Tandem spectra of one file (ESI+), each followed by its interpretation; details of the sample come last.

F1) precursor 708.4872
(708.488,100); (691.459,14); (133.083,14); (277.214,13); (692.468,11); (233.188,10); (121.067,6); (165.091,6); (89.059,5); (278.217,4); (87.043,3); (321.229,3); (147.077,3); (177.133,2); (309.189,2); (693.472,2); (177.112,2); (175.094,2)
Likely formula C36H66O12 ([M+NH4]+, ion C36H70NO12+). RT = 8.1 min.
Peak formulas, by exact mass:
m/z 87.043 C4H7O2+
m/z 89.059 C4H9O2+
m/z 165.091 C10H13O2+
m/z 177.112 C8H17O4+
m/z 233.188 C16H25O+
m/z 277.214 C18H29O2+
m/z 309.189 C14H29O7+
m/z 691.459 C36H67O12+ loss of NH3
m/z 708.488 precursor
Chance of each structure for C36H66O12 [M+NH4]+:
Octoxynol-11, CC(C)(C)CC(C)(C)c1ccc(OCCOCCOCCOCCOCCOCCOCCOCCOCCOCCOCCO)cc1: 51%
CCCCCCCCc1ccc(OCCOCCOCCOCCOCCOCCOCCOCCOCCOCCOCCO)cc1: 11%
none of these: 38%

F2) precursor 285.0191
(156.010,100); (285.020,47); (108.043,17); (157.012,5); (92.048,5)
[M+H]+ of C10H9ClN4O2S: Sulfachloropyridazine, Nc1ccc(S(=O)(=O)Nc2ccc(Cl)nn2)cc1. RT = 2.2 min.
Peak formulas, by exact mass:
m/z 92.048 C6H6N+ (piece *c1ccc(N)cc1)
m/z 285.020 precursor
Chance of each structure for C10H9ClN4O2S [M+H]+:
Sulfachloropyridazine, Nc1ccc(S(=O)(=O)Nc2ccc(Cl)nn2)cc1: 91%
Sulfaclozine, Nc1ccc(S(=O)(=O)Nc2cncc(Cl)n2)cc1: 4%
none of these: 5%

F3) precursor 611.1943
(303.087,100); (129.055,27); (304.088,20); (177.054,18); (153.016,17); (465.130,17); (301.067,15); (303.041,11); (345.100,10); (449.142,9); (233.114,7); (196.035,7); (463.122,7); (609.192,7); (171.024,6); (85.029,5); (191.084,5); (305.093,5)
Hesperidin, COc1ccc(C2CC(=O)c3c(O)cc(OC4OC(COC5OC(C)C(O)C(O)C5O)C(O)C(O)C4O)cc3O2)cc1O or a close isomer (C28H34O15, [M+H]+). RT = 2.3 min.
Peak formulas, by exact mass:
m/z 85.029 C4H5O2+
m/z 129.055 C6H9O3+
m/z 177.054 C10H9O3+
m/z 191.084 C15H11+
m/z 233.114 C14H17O3+
m/z 301.067 C16H13O6+
m/z 303.087 C16H15O6+
m/z 345.100 C11H21O12+
m/z 449.142 C22H25O10+ loss of C6H10O5
m/z 463.122 C22H23O11+ loss of C6H12O4
Chance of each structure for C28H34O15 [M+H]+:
Neohesperidin, COc1ccc(C2CC(=O)c3c(O)cc(OC4OC(CO)C(O)C(O)C4OC4OC(C)C(O)C(O)C4O)cc3O2)cc1O: 16%
Hesperidin, COc1ccc(C2CC(=O)c3c(O)cc(OC4OC(COC5OC(C)C(O)C(O)C5O)C(O)C(O)C4O)cc3O2)cc1O: 11%
Clematin, COc1cc(C2CC(=O)c3c(O)cc(OC4OC(COC5OC(C)C(O)C(O)C5O)C(O)C(O)C4O)cc3O2)ccc1O: 8%
COc1ccc(C=CC(=O)c2c(O)cc(OC3OC(CO)C(O)C(O)C3OC3OC(C)C(O)C(O)C3O)cc2O)cc1O: 6%
COc1cc(C2CC(=O)c3c(O)cc(OC4OC(CO)C(O)C(O)C4OC4OC(C)C(O)C(O)C4O)cc3O2)ccc1O: 3%
none of these: 56%

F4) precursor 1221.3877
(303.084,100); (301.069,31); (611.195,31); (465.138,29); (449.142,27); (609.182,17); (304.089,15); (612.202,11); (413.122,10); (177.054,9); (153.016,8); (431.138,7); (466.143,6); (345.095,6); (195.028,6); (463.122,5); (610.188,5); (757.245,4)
Ion formula C56H69O30+; adduct and structure open. RT = 2.8 min.
Peak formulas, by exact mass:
m/z 177.054 C10H9O3+
m/z 195.028 C9H7O5+
m/z 301.069 C16H13O6+
m/z 303.084 C16H15O6+
m/z 345.095 C18H17O7+
m/z 413.122 C22H21O8+
m/z 449.142 C22H25O10+
m/z 463.122 C22H23O11+
m/z 465.138 C22H25O11+
Chance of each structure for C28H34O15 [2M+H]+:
Hesperidin, COc1ccc(C2CC(=O)c3c(O)cc(OC4OC(COC5OC(C)C(O)C(O)C5O)C(O)C(O)C4O)cc3O2)cc1O: 30%
Neohesperidin, COc1ccc(C2CC(=O)c3c(O)cc(OC4OC(CO)C(O)C(O)C4OC4OC(C)C(O)C(O)C4O)cc3O2)cc1O: 15%
Clematin, COc1cc(C2CC(=O)c3c(O)cc(OC4OC(COC5OC(C)C(O)C(O)C5O)C(O)C(O)C4O)cc3O2)ccc1O: 4%
none of these: 51%

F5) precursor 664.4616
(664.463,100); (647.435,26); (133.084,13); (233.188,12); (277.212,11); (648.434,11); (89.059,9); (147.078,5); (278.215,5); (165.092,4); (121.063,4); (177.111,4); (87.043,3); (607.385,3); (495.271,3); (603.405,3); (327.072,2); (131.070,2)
Ion formula C34H66NO11+; adduct and structure open. Likely class: Benzene and substituted derivatives. RT = 10.3 min.
Peak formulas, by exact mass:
m/z 87.043 C4H7O2+
m/z 89.059 C4H9O2+
m/z 121.063 C8H9O+
m/z 131.070 C6H11O3+
m/z 133.084 C6H13O3+
m/z 147.078 C10H11O+
m/z 177.111 C8H17O4+
m/z 233.188 C16H25O+
m/z 603.405 C32H59O10+ loss of C2H7NO
m/z 647.435 C34H63O11+ loss of NH3
m/z 648.434 C33H62NO11+ loss of CH4
m/z 664.463 precursor

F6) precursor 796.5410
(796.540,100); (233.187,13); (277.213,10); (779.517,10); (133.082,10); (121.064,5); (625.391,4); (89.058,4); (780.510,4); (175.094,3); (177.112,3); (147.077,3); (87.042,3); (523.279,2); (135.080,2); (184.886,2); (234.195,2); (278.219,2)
Ion formula C40H78NO14+; adduct and structure open. RT = 14.3 min.
Peak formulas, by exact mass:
m/z 89.058 C4H9O2+
m/z 121.064 C8H9O+
m/z 135.080 C9H11O+
m/z 177.112 C8H17O4+
m/z 233.187 C16H25O+
m/z 277.213 C18H29O2+
m/z 779.517 C40H75O14+ loss of NH3
m/z 780.510 C39H74NO14+ loss of CH4

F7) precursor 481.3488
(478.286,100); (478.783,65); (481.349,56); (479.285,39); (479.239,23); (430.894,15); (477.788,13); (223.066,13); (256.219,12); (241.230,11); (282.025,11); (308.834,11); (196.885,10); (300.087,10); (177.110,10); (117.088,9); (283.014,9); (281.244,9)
Not annotated. RT = 10.4 min

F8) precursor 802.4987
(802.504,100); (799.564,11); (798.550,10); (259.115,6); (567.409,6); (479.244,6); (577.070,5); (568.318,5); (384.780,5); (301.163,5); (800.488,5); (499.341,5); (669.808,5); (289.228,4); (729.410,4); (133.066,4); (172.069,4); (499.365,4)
No confident match or formula. RT = 8.1 min

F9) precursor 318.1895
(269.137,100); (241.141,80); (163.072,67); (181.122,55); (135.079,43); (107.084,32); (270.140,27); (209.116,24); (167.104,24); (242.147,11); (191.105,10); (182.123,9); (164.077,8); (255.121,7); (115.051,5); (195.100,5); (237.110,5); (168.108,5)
Likely formula C15H24O6 ([M+NH4]+, ion C15H28NO6+). RT = 5.7 min.
Peak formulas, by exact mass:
m/z 107.084 C8H11+
m/z 135.079 C9H11O+ loss of C6H17NO5
m/z 181.122 C11H17O2+ loss of C4H11NO4
m/z 191.105 C12H15O2+ loss of C3H13NO4
m/z 209.116 C12H17O3+ loss of C3H11NO3
m/z 237.110 C13H17O4+ loss of C2H11NO2
m/z 241.141 C13H21O4+ loss of C2H7NO2
m/z 255.121 C13H19O5+ loss of C2H9NO
m/z 269.137 C14H21O5+ loss of CH7NO

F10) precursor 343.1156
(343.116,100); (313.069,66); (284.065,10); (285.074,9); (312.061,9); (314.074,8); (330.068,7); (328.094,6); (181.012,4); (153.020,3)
[M+H]+ of C19H18O6. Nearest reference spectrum 6-Demethoxytangeretin, COc1ccc(-c2cc(=O)c3c(OC)cc(OC)c(OC)c3o2)cc1; the fit is partial, so an isomer is as likely. RT = 4.9 min.
Peak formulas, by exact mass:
m/z 181.012 C8H5O5+ loss of C11H14O
m/z 285.074 C16H13O5+ loss of C3H6O
m/z 313.069 C17H13O6+ loss of C2H6
m/z 343.116 precursor

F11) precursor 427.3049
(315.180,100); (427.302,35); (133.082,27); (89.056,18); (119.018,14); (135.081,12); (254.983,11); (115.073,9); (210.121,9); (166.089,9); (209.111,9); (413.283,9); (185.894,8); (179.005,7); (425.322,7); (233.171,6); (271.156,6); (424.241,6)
Ion formula C24H43O6+; adduct and structure open. Another ion of the same compound would help confirm this. RT = 11.2 min.
Peak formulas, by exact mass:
m/z 135.081 C9H11O+
m/z 271.156 C14H23O5+ loss of C10H20O
m/z 315.180 C16H27O6+ loss of C8H16
m/z 427.302 precursor

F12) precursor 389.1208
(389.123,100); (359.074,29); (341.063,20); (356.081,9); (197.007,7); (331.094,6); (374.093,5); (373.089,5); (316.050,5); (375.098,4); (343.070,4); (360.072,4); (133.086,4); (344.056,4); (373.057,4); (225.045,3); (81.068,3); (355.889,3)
Likely formula C20H20O8 ([M+H]+, ion C20H21O8+). Likely class: Flavonoids. RT = 6.1 min.
Peak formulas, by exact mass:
m/z 81.068 C6H9+
m/z 133.086 C6H13O3+
m/z 197.007 C8H5O6+ loss of C12H16O2
m/z 341.063 C18H13O7+ loss of C2H8O
m/z 359.074 C18H15O8+ loss of C2H6
m/z 373.089 C19H17O8+ loss of CH4
m/z 389.123 precursor
Chance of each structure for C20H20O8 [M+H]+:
5-Demethylnobiletin, COc1ccc(-c2cc(=O)c3c(O)c(OC)c(OC)c(OC)c3o2)cc1OC: 11%
UNII-8YB4C23QVN, COc1ccc(-c2cc(=O)c3c(OC)c(OC)c(O)c(OC)c3o2)cc1OC: 3%
none of these: 86%

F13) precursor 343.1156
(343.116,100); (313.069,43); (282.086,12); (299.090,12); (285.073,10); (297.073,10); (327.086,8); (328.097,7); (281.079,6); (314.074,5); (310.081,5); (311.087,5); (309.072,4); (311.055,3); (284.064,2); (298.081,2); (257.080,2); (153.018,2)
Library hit: Scutellarein tetramethyl ether; C19H18O6; [M+H]+; COc1ccc(-c2cc(=O)c3c(OC)c(OC)c(OC)cc3o2)cc1. Isomers are not excluded. Belongs to Phenylpropanoids and polyketides / Flavonoids. RT = 5.3 min.
Peak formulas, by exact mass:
m/z 153.018 C7H5O4+ loss of C12H14O2
m/z 257.080 C15H13O4+ loss of C4H6O2
m/z 281.079 C17H13O4+ loss of C2H6O2
m/z 285.073 C16H13O5+ loss of C3H6O
m/z 297.073 C17H13O5+ loss of C2H6O
m/z 299.090 C17H15O5+ loss of C2H4O
m/z 313.069 C17H13O6+ loss of C2H6
m/z 327.086 C18H15O6+ loss of CH4
m/z 343.116 precursor

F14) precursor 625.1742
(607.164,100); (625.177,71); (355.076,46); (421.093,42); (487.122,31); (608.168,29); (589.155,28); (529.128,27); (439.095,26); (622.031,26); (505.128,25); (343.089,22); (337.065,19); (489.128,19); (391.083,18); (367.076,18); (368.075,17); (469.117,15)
Ion formula C28H33O16+; adduct and structure open. RT = 1.9 min.
Peak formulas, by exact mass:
m/z 343.089 C11H19O12+
m/z 355.076 C19H15O7+
m/z 391.083 C15H19O12+
m/z 421.093 C16H21O13+
m/z 469.117 C17H25O15+ loss of C11H8O
m/z 487.122 C24H23O11+ loss of C4H10O5
m/z 505.128 C24H25O12+ loss of C4H8O4
m/z 529.128 C26H25O12+ loss of C2H8O4
m/z 589.155 C28H29O14+ loss of 2 H2O
m/z 607.164 C28H31O15+ loss of H2O
m/z 625.177 precursor

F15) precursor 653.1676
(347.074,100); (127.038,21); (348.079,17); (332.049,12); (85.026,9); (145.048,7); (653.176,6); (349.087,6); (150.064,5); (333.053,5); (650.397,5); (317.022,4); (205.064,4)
Likely formula C29H32O17 ([M+H]+, ion C29H33O17+). RT = 2.9 min.
Peak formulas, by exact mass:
m/z 127.038 C6H7O3+
m/z 145.048 C6H9O4+
m/z 205.064 C15H9O+
m/z 347.074 C17H15O8+
m/z 349.087 C24H13O3+
m/z 653.176 precursor
Chance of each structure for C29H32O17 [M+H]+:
COc1cc(-c2oc3c(OC)c(O)cc(O)c3c(=O)c2OC2OC(COC(=O)CC(C)(O)CC(=O)O)C(O)C(O)C2O)ccc1O: 29%
COc1cc(-c2oc3cc(O)c(OC)c(O)c3c(=O)c2OC2OC(COC(=O)CC(C)(O)CC(=O)O)C(O)C(O)C2O)ccc1O (in silico): 7%
none of these: 64%

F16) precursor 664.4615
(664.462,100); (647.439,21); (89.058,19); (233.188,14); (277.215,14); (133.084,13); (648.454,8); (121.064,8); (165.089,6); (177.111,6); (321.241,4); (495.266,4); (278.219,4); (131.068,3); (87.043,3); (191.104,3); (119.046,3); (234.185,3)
Likely formula C34H62O11 ([M+NH4]+, ion C34H66NO11+). Likely class: Benzene and substituted derivatives. RT = 9.2 min.
Peak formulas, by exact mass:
m/z 87.043 C4H7O2+
m/z 121.064 C8H9O+
m/z 133.084 C6H13O3+
m/z 177.111 C8H17O4+
m/z 191.104 C12H15O2+
m/z 233.188 C16H25O+
m/z 234.185 C15H24NO+
m/z 277.215 C18H29O2+
m/z 321.241 C20H33O3+
m/z 647.439 C34H63O11+ loss of NH3
m/z 664.462 precursor
Chance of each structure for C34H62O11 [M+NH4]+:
Oxtoxynol-10, CC(C)(C)CC(C)(C)c1ccc(OCCOCCOCCOCCOCCOCCOCCOCCOCCOCCO)cc1: 57%
CCCCCCCCc1ccc(OCCOCCOCCOCCOCCOCCOCCOCCOCCOCCO)cc1: 6%
CCCCCC(C)(C)c1ccc(OCCOCCOCCOCCOCCOCCOCCOCCOCCOCCO)cc1: 4%
CC(C)(C)c1ccc(OCCOCCOCCOCCOCCOCCOCCOCCOCCOCCO)c(C(C)(C)C)c1: 3%
none of these: 30%

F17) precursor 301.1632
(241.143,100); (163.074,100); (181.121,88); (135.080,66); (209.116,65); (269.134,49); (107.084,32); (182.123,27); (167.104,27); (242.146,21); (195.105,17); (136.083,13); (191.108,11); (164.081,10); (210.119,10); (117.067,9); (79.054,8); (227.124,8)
Likely formula C15H24O6 ([M+H]+, ion C15H25O6+). RT = 5.7 min.
Peak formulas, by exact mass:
m/z 79.054 C6H7+
m/z 107.084 C8H11+ loss of C7H14O6
m/z 135.080 C9H11O+ loss of C6H14O5
m/z 163.074 C10H11O2+ loss of C5H14O4
m/z 181.121 C11H17O2+ loss of C4H8O4
m/z 209.116 C12H17O3+ loss of C3H8O3
m/z 241.143 C13H21O4+ loss of C2H4O2

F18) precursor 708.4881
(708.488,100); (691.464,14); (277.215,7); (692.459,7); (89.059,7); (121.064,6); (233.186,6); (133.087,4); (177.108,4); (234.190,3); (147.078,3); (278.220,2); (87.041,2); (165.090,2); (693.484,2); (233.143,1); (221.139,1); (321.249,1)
Ion formula C36H70NO12+; adduct and structure open. RT = 10.4 min.
Peak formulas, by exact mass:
m/z 89.059 C4H9O2+
m/z 121.064 C8H9O+
m/z 133.087 C6H13O3+
m/z 165.090 C10H13O2+
m/z 277.215 C18H29O2+
m/z 691.464 C36H67O12+ loss of NH3
m/z 692.459 C35H66NO12+ loss of CH4
m/z 708.488 precursor

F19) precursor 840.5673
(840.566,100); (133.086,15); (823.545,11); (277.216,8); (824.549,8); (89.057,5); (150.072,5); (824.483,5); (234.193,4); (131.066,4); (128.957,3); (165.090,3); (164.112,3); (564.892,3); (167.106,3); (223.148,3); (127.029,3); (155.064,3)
No confident match or formula. RT = 8.8 min

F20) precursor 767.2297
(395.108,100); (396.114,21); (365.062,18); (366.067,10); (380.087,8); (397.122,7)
Ion formula C40H40NaO14+; adduct and structure open. Likely class: Flavonoids. RT = 5.7 min

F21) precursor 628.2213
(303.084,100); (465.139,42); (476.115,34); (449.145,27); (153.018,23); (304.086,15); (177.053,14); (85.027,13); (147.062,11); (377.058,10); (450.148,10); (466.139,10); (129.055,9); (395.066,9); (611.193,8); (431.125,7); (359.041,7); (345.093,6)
Ion formula C28H38NO15+; adduct and structure open. RT = 2.8 min.
Peak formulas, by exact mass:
m/z 85.027 C4H5O2+
m/z 129.055 C6H9O3+
m/z 153.018 C7H5O4+
m/z 177.053 C10H9O3+
m/z 303.084 C16H15O6+
m/z 345.093 C18H17O7+
m/z 359.041 C10H15O14+
m/z 465.139 C22H25O11+ loss of C6H13NO4
m/z 611.193 C28H35O15+ loss of NH3

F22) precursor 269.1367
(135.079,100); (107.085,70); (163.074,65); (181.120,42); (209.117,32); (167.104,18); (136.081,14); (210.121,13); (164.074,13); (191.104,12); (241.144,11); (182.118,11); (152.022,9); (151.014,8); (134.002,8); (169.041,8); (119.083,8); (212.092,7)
Ion formula C14H21O5+; adduct and structure open. RT = 5.7 min.
Peak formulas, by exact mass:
m/z 107.085 C8H11+ loss of C6H10O5
m/z 135.079 C9H11O+ loss of C5H10O4
m/z 163.074 C10H11O2+ loss of C4H10O3
m/z 181.120 C11H17O2+ loss of C3H4O3
m/z 191.104 C12H15O2+ loss of C2H6O3
m/z 209.117 C12H17O3+ loss of C2H4O2
m/z 241.144 C13H21O4+ loss of CO

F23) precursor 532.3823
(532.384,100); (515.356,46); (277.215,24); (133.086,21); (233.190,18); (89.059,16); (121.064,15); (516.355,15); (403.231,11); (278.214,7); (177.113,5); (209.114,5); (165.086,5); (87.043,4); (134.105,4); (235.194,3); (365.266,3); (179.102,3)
Ion formula C28H54NO8+; adduct and structure open. Likely class: Benzene and substituted derivatives. RT = 8.7 min.
Peak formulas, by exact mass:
m/z 87.043 C4H7O2+
m/z 121.064 C8H9O+
m/z 233.190 C16H25O+
m/z 277.215 C18H29O2+
m/z 403.231 C20H35O8+ loss of C8H19N
m/z 515.356 C28H51O8+ loss of NH3
m/z 516.355 C27H50NO8+ loss of CH4
m/z 532.384 precursor

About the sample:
Instrument: maXis 4G
Run type: blank
Data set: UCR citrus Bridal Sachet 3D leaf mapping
Tags: citrus, orange, HLB, greening, leaf
